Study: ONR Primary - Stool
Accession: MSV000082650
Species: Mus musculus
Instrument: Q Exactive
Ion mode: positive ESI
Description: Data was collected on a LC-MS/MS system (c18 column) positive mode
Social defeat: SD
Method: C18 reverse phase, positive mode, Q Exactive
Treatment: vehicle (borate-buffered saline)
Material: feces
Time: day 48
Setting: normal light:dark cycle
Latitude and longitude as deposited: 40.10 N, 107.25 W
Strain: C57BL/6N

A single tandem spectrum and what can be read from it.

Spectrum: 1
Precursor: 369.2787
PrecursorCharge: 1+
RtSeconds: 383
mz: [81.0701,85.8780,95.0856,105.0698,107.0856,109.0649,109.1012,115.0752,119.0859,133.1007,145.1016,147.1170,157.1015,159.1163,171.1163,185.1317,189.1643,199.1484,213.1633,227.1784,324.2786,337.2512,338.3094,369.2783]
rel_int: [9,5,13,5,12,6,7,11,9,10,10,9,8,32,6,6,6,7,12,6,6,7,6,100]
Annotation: Likely formula C25H40O4 ([M+H-2H2O]+, ion C25H37O2+). Likely class: Steroids and steroid derivatives. Confidence 0.95.
Fragment ions: 81.0701 = C6H9+ | 95.0856 = C7H11+ | 105.0698 = C8H9+ | 107.0856 = C8H11+ | 109.0649 = C7H9O+ | 109.1012 = C8H13+ | 115.0752 = C6H11O2+ | 119.0859 = C9H11+ | 133.1007 = C10H13+ | 145.1016 = C11H13+ | 147.1170 = C11H15+ | 157.1015 = C12H13+ | 159.1163 = C12H15+ | 171.1163 = C13H15+ (loss of C12H22O2) | 185.1317 = C14H17+ (loss of C11H20O2) | 189.1643 = C14H21+ (loss of C11H16O2) | 199.1484 = C15H19+ (loss of C10H18O2) | 213.1633 = C16H21+ (loss of C9H16O2) | 369.2783 = C25H37O2+ precursor
